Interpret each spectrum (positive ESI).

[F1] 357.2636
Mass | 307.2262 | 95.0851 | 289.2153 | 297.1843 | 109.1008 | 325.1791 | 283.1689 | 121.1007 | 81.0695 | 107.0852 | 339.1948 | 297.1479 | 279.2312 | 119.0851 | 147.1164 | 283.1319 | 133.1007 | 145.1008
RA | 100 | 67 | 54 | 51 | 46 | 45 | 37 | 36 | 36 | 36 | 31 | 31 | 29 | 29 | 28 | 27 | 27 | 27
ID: Ion formula C20H37O5+; adduct and structure open. (p = 0.96). RT 9.9 min.
Possible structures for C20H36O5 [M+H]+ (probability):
  Lagochilin, CC1CCC2C(C)(CO)C(O)CCC2(C)C12CCC(CO)(CCO)O2: 0.13
  not listed: 0.87
Fragment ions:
  m/z 307.2262 C19H31O3+
  m/z 289.2153 C19H29O2+
  m/z 279.2312 C18H31O2+
  m/z 147.1164 C11H15+
  m/z 145.1008 C11H13+
  m/z 133.1007 C10H13+
  m/z 121.1007 C9H13+
  m/z 119.0851 C9H11+
  m/z 109.1008 C8H13+
  m/z 107.0852 C8H11+
  m/z 95.0851 C7H11+
  m/z 81.0695 C6H9+

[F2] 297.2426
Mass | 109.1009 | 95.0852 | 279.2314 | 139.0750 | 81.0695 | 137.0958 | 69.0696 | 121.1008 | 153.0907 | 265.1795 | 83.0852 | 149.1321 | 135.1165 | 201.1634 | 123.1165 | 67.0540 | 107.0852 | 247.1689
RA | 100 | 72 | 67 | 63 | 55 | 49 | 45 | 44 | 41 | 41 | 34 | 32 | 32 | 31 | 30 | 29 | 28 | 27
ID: Ion formula C18H33O3+; adduct and structure open. (p = 1.00). RT 10.0 min.
Fragment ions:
  m/z 279.2314 C18H31O2+
  m/z 201.1634 C15H21+
  m/z 153.0907 C9H13O2+
  m/z 149.1321 C11H17+
  m/z 139.0750 C8H11O2+
  m/z 137.0958 C9H13O+
  m/z 135.1165 C10H15+
  m/z 123.1165 C9H15+
  m/z 121.1008 C9H13+
  m/z 109.1009 C8H13+
  m/z 107.0852 C8H11+
  m/z 95.0852 C7H11+
  m/z 83.0852 C6H11+
  m/z 81.0695 C6H9+
  m/z 69.0696 C5H9+
  m/z 67.0540 C5H7+

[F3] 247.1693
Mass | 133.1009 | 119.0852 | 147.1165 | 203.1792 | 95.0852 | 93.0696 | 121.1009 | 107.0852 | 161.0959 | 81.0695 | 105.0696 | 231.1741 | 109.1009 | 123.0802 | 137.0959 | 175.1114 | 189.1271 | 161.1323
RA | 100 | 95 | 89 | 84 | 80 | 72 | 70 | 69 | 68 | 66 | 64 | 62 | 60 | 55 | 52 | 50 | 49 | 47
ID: Ion formula C16H23O2+; adduct and structure open. (p = 0.95) Possibly an in-source product of F2. RT 10.0 min.
Fragment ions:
  m/z 203.1792 C15H23+
  m/z 189.1271 C13H17O+
  m/z 175.1114 C12H15O+
  m/z 161.1323 C12H17+
  m/z 161.0959 C11H13O+
  m/z 147.1165 C11H15+
  m/z 137.0959 C9H13O+
  m/z 133.1009 C10H13+
  m/z 123.0802 C8H11O+
  m/z 121.1009 C9H13+
  m/z 119.0852 C9H11+
  m/z 109.1009 C8H13+
  m/z 107.0852 C8H11+
  m/z 105.0696 C8H9+
  m/z 95.0852 C7H11+
  m/z 93.0696 C7H9+
  m/z 81.0695 C6H9+

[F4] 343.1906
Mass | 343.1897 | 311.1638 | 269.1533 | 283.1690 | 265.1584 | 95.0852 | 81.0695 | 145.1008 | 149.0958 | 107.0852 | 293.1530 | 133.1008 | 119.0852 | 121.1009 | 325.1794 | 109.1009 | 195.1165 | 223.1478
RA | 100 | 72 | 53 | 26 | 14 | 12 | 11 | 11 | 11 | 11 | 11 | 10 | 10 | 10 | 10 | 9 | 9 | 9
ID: Ion formula C21H27O4+; adduct and structure open. (p = 1.00). RT 10.0 min.
Fragment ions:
  m/z 343.1897 precursor
  m/z 325.1794 C21H25O3+
  m/z 311.1638 C20H23O3+
  m/z 293.1530 C20H21O2+
  m/z 283.1690 C19H23O2+
  m/z 269.1533 C18H21O2+
  m/z 265.1584 C19H21O+
  m/z 223.1478 C17H19+
  m/z 195.1165 C15H15+
  m/z 149.0958 C10H13O+
  m/z 145.1008 C11H13+
  m/z 133.1008 C10H13+
  m/z 121.1009 C9H13+
  m/z 119.0852 C9H11+
  m/z 109.1009 C8H13+
  m/z 107.0852 C8H11+
  m/z 95.0852 C7H11+
  m/z 81.0695 C6H9+

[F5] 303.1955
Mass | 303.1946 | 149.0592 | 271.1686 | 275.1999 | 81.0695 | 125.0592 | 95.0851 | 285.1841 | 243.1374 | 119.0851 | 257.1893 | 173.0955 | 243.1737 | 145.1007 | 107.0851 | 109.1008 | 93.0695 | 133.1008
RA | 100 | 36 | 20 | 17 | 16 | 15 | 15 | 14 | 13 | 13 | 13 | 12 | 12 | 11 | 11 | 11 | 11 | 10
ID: Ion formula C19H27O3+; adduct and structure open. (p = 1.00). RT 10.0 min.
Fragment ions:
  m/z 303.1946 precursor
  m/z 285.1841 C19H25O2+
  m/z 275.1999 C18H27O2+
  m/z 271.1686 C18H23O2+
  m/z 257.1893 C18H25O+
  m/z 243.1737 C17H23O+
  m/z 243.1374 C16H19O2+
  m/z 173.0955 C12H13O+
  m/z 149.0592 C9H9O2+
  m/z 145.1007 C11H13+
  m/z 133.1008 C10H13+
  m/z 125.0592 C7H9O2+
  m/z 119.0851 C9H11+
  m/z 109.1008 C8H13+
  m/z 107.0851 C8H11+
  m/z 95.0851 C7H11+
  m/z 93.0695 C7H9+
  m/z 81.0695 C6H9+

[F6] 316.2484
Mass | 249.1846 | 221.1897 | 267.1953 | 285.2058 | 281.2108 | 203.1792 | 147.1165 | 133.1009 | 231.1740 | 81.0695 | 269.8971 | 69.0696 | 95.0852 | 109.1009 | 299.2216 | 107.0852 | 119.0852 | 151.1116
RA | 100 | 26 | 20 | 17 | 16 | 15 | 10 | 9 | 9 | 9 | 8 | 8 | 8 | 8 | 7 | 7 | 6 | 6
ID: Ion formula C17H34NO4+; adduct and structure open. (p = 1.00). RT 10.1 min.
Fragment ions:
  m/z 299.2216 C17H31O4+
  m/z 285.2058 C16H29O4+
  m/z 281.2108 C17H29O3+
  m/z 267.1953 C16H27O3+
  m/z 249.1846 C16H25O2+
  m/z 231.1740 C16H23O+
  m/z 221.1897 C15H25O+
  m/z 203.1792 C15H23+
  m/z 151.1116 C10H15O+
  m/z 147.1165 C11H15+
  m/z 133.1009 C10H13+
  m/z 119.0852 C9H11+
  m/z 109.1009 C8H13+
  m/z 107.0852 C8H11+
  m/z 95.0852 C7H11+
  m/z 81.0695 C6H9+
  m/z 69.0696 C5H9+

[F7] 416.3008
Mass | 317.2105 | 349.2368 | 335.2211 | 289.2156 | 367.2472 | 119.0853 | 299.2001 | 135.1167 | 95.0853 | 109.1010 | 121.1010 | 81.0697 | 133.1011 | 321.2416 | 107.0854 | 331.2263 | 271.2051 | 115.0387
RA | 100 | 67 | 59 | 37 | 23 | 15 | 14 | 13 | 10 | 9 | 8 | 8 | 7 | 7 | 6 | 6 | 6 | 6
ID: Ion C22H42NO6+, likely [M+NH4]+ of C22H38O6; structure open. (p = 0.98). RT 10.1 min.
Fragment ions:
  m/z 367.2472 C21H35O5+
  m/z 349.2368 C21H33O4+
  m/z 335.2211 C20H31O4+
  m/z 331.2263 C21H31O3+
  m/z 321.2416 C20H33O3+
  m/z 317.2105 C20H29O3+
  m/z 299.2001 C20H27O2+
  m/z 289.2156 C19H29O2+
  m/z 271.2051 C19H27O+
  m/z 135.1167 C10H15+
  m/z 133.1011 C10H13+
  m/z 121.1010 C9H13+
  m/z 119.0853 C9H11+
  m/z 115.0387 C5H7O3+
  m/z 109.1010 C8H13+
  m/z 107.0854 C8H11+
  m/z 95.0853 C7H11+
  m/z 81.0697 C6H9+

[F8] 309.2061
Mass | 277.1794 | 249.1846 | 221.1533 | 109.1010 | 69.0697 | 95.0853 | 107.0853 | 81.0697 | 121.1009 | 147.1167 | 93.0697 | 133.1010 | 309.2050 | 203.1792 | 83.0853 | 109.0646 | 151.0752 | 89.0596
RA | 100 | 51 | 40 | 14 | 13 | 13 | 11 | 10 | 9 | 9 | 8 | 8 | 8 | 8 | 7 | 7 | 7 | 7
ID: Ion formula C18H29O4+; adduct and structure open. (p = 0.99). RT 10.1 min.
Fragment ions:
  m/z 309.2050 precursor
  m/z 277.1794 C17H25O3+
  m/z 249.1846 C16H25O2+
  m/z 221.1533 C14H21O2+
  m/z 203.1792 C15H23+
  m/z 151.0752 C9H11O2+
  m/z 147.1167 C11H15+
  m/z 133.1010 C10H13+
  m/z 121.1009 C9H13+
  m/z 109.1010 C8H13+
  m/z 109.0646 C7H9O+
  m/z 107.0853 C8H11+
  m/z 95.0853 C7H11+
  m/z 93.0697 C7H9+
  m/z 83.0853 C6H11+
  m/z 81.0697 C6H9+
  m/z 69.0697 C5H9+

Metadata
Acquired on: Orbitrap Fusion Lumos
Method: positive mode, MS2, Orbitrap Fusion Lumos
Material: marine dissolved organic matter
Title: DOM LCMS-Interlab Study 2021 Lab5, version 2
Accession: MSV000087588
